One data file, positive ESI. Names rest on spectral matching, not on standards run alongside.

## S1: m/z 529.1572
{"ms2": [[388.139,100],[529.155,51,"C23H20F3N8O4+ (precursor)"],[204.063,33],[190.048,15],[182.081,9],[387.131,9,"C17H14F3N8+ loss of C6H6O4"],[511.145,9,"C23H18F3N8O3+ loss of H2O"],[384.110,7],[375.130,6,"C16H14F3N8+ loss of C7H6O4"],[184.075,6],[369.082,4],[461.127,3],[367.165,3],[207.065,3],[123.042,3],[226.123,3],[148.013,3],[122.060,2]]}
Annotation: The ion is best explained as C23H20F3N8O4+. RT = 813 s

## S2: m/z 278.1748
{"ms2": [[278.175,100,"C16H24NO3+ (precursor)"],[140.034,40,"C6H6NO3+ loss of C10H18"],[154.050,12,"C7H8NO3+ loss of C9H16"],[208.097,5,"C11H14NO3+ loss of C5H10"],[182.081,5,"C9H12NO3+ loss of C7H12"],[97.102,5],[168.066,3,"C8H10NO3+ loss of C8H14"],[180.066,1,"C9H10NO3+ loss of C7H14"],[194.081,1,"C10H12NO3+ loss of C6H12"],[136.039,1,"C7H6NO2+ loss of C9H18O"],[222.112,1,"C12H16NO3+ loss of C4H8"],[166.050,1,"C8H8NO3+ loss of C8H16"],[83.086,1],[162.055,1,"C9H8NO2+ loss of C7H16O"],[196.097,1],[95.086,1]]}
Annotation: [M+H]+, C16H23NO3, CC1CC(C)C2c3c(ccn(O)c3=O)OC(C)C2(C)C1, 2-hydroxy-6,6a,8,10-tetramethyl-6,7,8,9,10,10a-hexahydroisochromeno[4,3-c]pyridin-1-one [level 2]. RT = 803 s

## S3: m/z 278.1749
{"ms2": [[278.175,100,"C16H24NO3+ (precursor)"],[140.034,39,"C6H6NO3+ loss of C10H18"],[154.050,13,"C7H8NO3+ loss of C9H16"],[208.097,6,"C11H14NO3+ loss of C5H10"],[182.081,5,"C9H12NO3+ loss of C7H12"],[97.102,4],[168.066,4,"C8H10NO3+ loss of C8H14"],[180.066,2,"C9H10NO3+ loss of C7H14"],[194.081,1,"C10H12NO3+ loss of C6H12"],[136.039,1,"C7H6NO2+ loss of C9H18O"],[166.050,1,"C8H8NO3+ loss of C8H16"],[222.112,1],[162.055,1,"C9H8NO2+ loss of C7H16O"],[196.097,1],[95.086,1],[83.086,1]]}
Annotation: 2-hydroxy-6,6a,8,10-tetramethyl-6,7,8,9,10,10a-hexahydroisochromeno[4,3-c]pyridin-1-one, C16H23NO3, [M+H]+, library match (level 2). SMILES C1C(C)CC2(C)C(C)Oc3ccn(O)c(=O)c3C2C1C. RT = 779 s

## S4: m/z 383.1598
{"ms2": [[182.081,100,"C9H12NO3+"],[184.076,70,"C12H10NO+ loss of C9H13NO4"],[365.150,35,"C21H21N2O4+ loss of H2O"],[140.071,16,"C7H10NO2+"],[383.161,11,"C21H23N2O5+ (precursor)"],[98.061,11,"C5H8NO+"],[143.034,8,"C6H7O4+"],[347.138,6],[70.066,4,"C4H8N+"],[147.117,4,"C11H15+"],[136.076,4],[323.139,4],[226.123,3],[161.133,3],[164.070,3],[185.083,3],[95.086,3],[210.092,3]]}
Annotation: Formula only (level 4): C21H22N2O5, [M+H]+. RT = 812 s

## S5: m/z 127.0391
{"ms2": [[127.039,100,"C6H7O3+ (precursor)"],[109.029,70,"C6H5O2+ loss of H2O"],[85.051,67],[81.034,34,"C5H5O+ loss of CH2O2"],[81.071,16],[109.065,9],[110.024,5],[99.045,5,"C5H7O2+ loss of CO"],[71.050,5,"C4H7O+ loss of C2O2"],[79.055,4],[110.047,3],[83.050,2],[84.045,2],[109.102,2]]}
Annotation: The ion is C6H7O3+. RT = 774 s

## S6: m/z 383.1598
{"ms2": [[182.081,100,"C9H12NO3+"],[184.076,76,"C12H10NO+ loss of C9H13NO4"],[365.149,33,"C21H21N2O4+ loss of H2O"],[140.071,17,"C7H10NO2+"],[383.162,14,"C21H23N2O5+ (precursor)"],[98.061,9,"C5H8NO+"],[347.139,9,"C21H19N2O3+ loss of 2 H2O"],[143.034,6,"C6H7O4+"],[70.066,6,"C4H8N+"],[323.139,4,"C19H19N2O3+ loss of C2H4O2"],[226.123,4,"C15H16NO+ loss of C6H7NO4"],[210.092,4,"C14H12NO+ loss of C7H11NO4"],[185.083,4],[355.167,4],[164.070,4],[136.076,3],[125.023,3],[95.086,2]]}
Annotation: Best formula C21H22N2O5 as [M+H]+; not identified further. RT = 788 s

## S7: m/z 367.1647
{"ms2": [[367.165,100,"C21H23N2O4+ (precursor)"],[160.076,26,"C10H10NO+"],[182.081,17,"C9H12NO3+ loss of C12H11NO"],[349.154,16],[226.122,13,"C15H16NO+ loss of C6H7NO3"],[307.144,7],[266.117,7],[183.085,6],[190.086,5,"C11H12NO2+ loss of C10H11NO2"],[325.153,5],[184.076,5,"C12H10NO+ loss of C9H13NO3"],[123.042,4],[350.138,4],[148.076,4,"C9H10NO+"],[237.110,4],[140.070,4],[98.061,3,"C5H8NO+"],[306.136,3]]}
Annotation: Ion C21H23N2O4+, likely [M+H]+ of C21H22N2O4; structure open. RT = 811 s.
Possible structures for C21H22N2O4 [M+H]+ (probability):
  Speradine a, CC(=O)C1=C(O)C2C3C4C(=O)N(C)c5cccc(c54)CC3C(C)(C)N2C1=O: 0.23
  none of these: 0.77

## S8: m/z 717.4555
{"ms2": [[125.096,100,"C8H13O+"],[149.096,88,"C10H13O+"],[107.086,66,"C8H11+"],[123.081,37,"C8H11O+"],[153.091,33,"C9H13O2+"],[247.169,27,"C16H23O2+"],[135.081,25,"C9H11O+"],[109.065,24,"C7H9O+"],[109.102,20,"C8H13+"],[95.086,19,"C7H11+"],[81.070,15,"C6H9+"],[171.102,14,"C9H15O3+"],[133.101,13,"C10H13+"],[83.086,12,"C6H11+"],[115.076,12,"C6H11O2+"],[117.092,12,"C6H13O2+"],[182.082,11],[111.081,11,"C7H11O+"]]}
Annotation: The ion is C41H65O10+. RT = 794 s

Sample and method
Instrument: Q Exactive
Study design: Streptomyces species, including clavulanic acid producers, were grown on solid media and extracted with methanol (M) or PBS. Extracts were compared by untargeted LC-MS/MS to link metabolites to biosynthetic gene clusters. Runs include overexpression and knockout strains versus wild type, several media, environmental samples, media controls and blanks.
Sample: run type: blank
Project: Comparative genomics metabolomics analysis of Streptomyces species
